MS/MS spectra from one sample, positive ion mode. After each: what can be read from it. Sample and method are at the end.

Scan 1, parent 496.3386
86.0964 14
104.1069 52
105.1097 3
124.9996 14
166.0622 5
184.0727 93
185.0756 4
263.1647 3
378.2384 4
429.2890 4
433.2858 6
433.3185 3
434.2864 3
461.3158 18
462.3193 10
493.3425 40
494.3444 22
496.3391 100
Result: lysophosphatidylcholine; LPC 16:0; C24H50NO7P; [M+H]+. RT 606 s.
Peaks:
  86.0964: C5H12N+
  104.1069: C5H14NO+
  124.9996: C2H6O4P+
  166.0622: C5H13NO3P+
  184.0727: C5H15NO4P+
  496.3391: precursor

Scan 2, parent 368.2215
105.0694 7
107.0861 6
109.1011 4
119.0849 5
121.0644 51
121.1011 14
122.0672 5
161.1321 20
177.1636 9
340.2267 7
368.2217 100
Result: The ion is C23H30NO3+. RT 607 s.
Peaks:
  105.0694: C8H9+
  107.0861: C8H11+
  109.1011: C8H13+
  119.0849: C9H11+
  121.0644: C8H9O+
  161.1321: C12H17+
  177.1636: C13H21+
  340.2267: C22H30NO2+ (loss of CO)
  368.2217: precursor

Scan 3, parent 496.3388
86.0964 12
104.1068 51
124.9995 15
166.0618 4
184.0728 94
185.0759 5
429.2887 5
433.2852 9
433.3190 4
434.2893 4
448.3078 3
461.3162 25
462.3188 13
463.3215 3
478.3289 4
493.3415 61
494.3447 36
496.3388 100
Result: [M+H]+ of LPC 16:0, C24H50NO7P (rule-based lipid annotation). RT 607 s.
Peaks:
  86.0964: C5H12N+
  104.1068: C5H14NO+
  124.9995: C2H6O4P+
  166.0618: C5H13NO3P+
  184.0728: C5H15NO4P+
  478.3289: C24H49NO6P+ (loss of H2O)
  496.3388: precursor

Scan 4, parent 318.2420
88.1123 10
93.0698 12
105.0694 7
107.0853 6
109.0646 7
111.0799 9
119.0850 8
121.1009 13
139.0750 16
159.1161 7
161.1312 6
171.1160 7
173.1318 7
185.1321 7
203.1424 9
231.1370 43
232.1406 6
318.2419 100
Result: Likely formula C20H31NO2 ([M+H]+, ion C20H32NO2+). Class: Prenol lipids. RT 608 s.
Peaks:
  88.1123: C5H14N+
  93.0698: C7H9+
  105.0694: C8H9+
  107.0853: C8H11+
  109.0646: C7H9O+
  111.0799: C7H11O+
  119.0850: C9H11+
  139.0750: C8H11O2+
  159.1161: C12H15+
  161.1312: C12H17+
  171.1160: C13H15+
  173.1318: C13H17+
  185.1321: C14H17+
  203.1424: C14H19O+
  231.1370: C15H19O2+ (loss of C5H13N)
  318.2419: precursor

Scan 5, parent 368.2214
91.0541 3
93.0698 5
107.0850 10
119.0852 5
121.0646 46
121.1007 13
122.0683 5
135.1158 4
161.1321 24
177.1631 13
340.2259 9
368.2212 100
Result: The ion is C23H30NO3+. RT 608 s.
Peaks:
  91.0541: C7H7+
  93.0698: C7H9+
  107.0850: C8H11+
  119.0852: C9H11+
  121.0646: C8H9O+
  161.1321: C12H17+
  177.1631: C13H21+
  340.2259: C22H30NO2+ (loss of CO)
  368.2212: precursor

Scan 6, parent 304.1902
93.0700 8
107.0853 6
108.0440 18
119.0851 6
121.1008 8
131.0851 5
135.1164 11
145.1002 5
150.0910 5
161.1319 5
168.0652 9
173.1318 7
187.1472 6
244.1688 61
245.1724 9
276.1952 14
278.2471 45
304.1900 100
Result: The ion is C18H26NO3+. RT 609 s.
Peaks:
  93.0700: C7H9+
  107.0853: C8H11+
  108.0440: C6H6NO+
  119.0851: C9H11+
  131.0851: C10H11+
  145.1002: C11H13+
  150.0910: C9H12NO+
  161.1319: C12H17+
  168.0652: C8H10NO3+
  173.1318: C13H17+
  187.1472: C14H19+
  244.1688: C16H22NO+ (loss of C2H4O2)
  276.1952: C17H26NO2+ (loss of CO)
  304.1900: precursor

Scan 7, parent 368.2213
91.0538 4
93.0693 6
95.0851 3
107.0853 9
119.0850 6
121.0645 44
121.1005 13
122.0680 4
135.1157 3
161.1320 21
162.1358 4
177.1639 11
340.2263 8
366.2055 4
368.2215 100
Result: The ion is C23H30NO3+. RT 609 s.
Peaks:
  91.0538: C7H7+
  93.0693: C7H9+
  95.0851: C7H11+
  107.0853: C8H11+
  119.0850: C9H11+
  121.0645: C8H9O+
  161.1320: C12H17+
  177.1639: C13H21+
  340.2263: C22H30NO2+ (loss of CO)
  368.2215: precursor

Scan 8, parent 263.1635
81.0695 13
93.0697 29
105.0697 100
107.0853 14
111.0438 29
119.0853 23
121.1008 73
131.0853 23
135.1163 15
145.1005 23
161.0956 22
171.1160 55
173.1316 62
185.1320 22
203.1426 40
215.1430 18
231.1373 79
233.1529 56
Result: The ion is C16H23O3+. RT 611 s.
Peaks:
  81.0695: C6H9+
  93.0697: C7H9+
  105.0697: C8H9+
  107.0853: C8H11+
  111.0438: C6H7O2+
  119.0853: C9H11+
  131.0853: C10H11+
  145.1005: C11H13+
  161.0956: C11H13O+
  171.1160: C13H15+ (loss of C3H8O3)
  173.1316: C13H17+ (loss of C3H6O3)
  185.1320: C14H17+ (loss of C2H6O3)
  203.1426: C14H19O+ (loss of C2H4O2)
  215.1430: C15H19O+ (loss of CH4O2)
  231.1373: C15H19O2+ (loss of CH4O)
  233.1529: C15H21O2+ (loss of CH2O)

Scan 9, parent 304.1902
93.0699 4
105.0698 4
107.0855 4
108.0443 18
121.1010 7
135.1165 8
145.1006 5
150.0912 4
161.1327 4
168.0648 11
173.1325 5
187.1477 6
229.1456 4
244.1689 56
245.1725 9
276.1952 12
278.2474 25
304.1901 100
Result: The ion is C18H26NO3+. RT 611 s.
Peaks:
  93.0699: C7H9+
  105.0698: C8H9+
  107.0855: C8H11+
  108.0443: C6H6NO+
  145.1006: C11H13+
  150.0912: C9H12NO+
  161.1327: C12H17+
  168.0648: C8H10NO3+
  173.1325: C13H17+
  187.1477: C14H19+
  244.1689: C16H22NO+ (loss of C2H4O2)
  276.1952: C17H26NO2+ (loss of CO)
  304.1901: precursor

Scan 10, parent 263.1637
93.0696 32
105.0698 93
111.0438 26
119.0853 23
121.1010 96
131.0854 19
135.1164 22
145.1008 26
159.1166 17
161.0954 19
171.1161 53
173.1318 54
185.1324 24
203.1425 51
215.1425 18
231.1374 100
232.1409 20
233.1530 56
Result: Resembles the [M+H-H2O]+ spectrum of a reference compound (CCC=CC=CC1(C)OC(CC(CO)OC)=CC1=O, m/z 249.1485); the precursor differs by +CH2. Ion formula C16H23O3+. The link is tentative. RT 612 s.
Peaks:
  93.0696: C7H9+
  105.0698: C8H9+
  119.0853: C9H11+
  131.0854: C10H11+
  145.1008: C11H13+
  159.1166: C12H15+
  161.0954: C11H13O+
  171.1161: C13H15+ (loss of C3H8O3)
  173.1318: C13H17+ (loss of C3H6O3)
  185.1324: C14H17+ (loss of C2H6O3)
  203.1425: C14H19O+ (loss of C2H4O2)
  231.1374: C15H19O2+ (loss of CH4O)

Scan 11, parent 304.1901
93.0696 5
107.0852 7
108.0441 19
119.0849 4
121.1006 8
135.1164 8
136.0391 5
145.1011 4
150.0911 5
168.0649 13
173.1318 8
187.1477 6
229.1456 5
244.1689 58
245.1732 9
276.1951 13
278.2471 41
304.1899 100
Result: The ion is C18H26NO3+. RT 613 s.
Peaks:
  93.0696: C7H9+
  107.0852: C8H11+
  108.0441: C6H6NO+
  119.0849: C9H11+
  136.0391: C7H6NO2+
  145.1011: C11H13+
  150.0911: C9H12NO+
  168.0649: C8H10NO3+
  173.1318: C13H17+
  187.1477: C14H19+
  244.1689: C16H22NO+ (loss of C2H4O2)
  276.1951: C17H26NO2+ (loss of CO)
  304.1899: precursor

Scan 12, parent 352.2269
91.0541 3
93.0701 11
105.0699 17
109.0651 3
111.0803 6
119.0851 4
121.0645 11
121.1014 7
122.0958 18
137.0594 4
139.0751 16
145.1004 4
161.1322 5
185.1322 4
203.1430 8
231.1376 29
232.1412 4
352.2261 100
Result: Likely formula C23H29NO2 ([M+H]+, ion C23H30NO2+). RT 613 s.
Peaks:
  91.0541: C7H7+
  93.0701: C7H9+
  105.0699: C8H9+
  109.0651: C7H9O+
  111.0803: C7H11O+
  119.0851: C9H11+
  121.0645: C8H9O+
  122.0958: C8H12N+
  137.0594: C8H9O2+
  139.0751: C8H11O2+
  145.1004: C11H13+
  161.1322: C12H17+
  185.1322: C14H17+
  203.1430: C14H19O+
  231.1376: C15H19O2+
  352.2261: precursor

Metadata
Sample origin: Dysidea (sponge)
Extract: dichloromethane-methanol (1:1)
Material: frozen sponge tissue
Method: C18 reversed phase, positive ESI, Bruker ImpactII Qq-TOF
Setting: Solomon Islands
Data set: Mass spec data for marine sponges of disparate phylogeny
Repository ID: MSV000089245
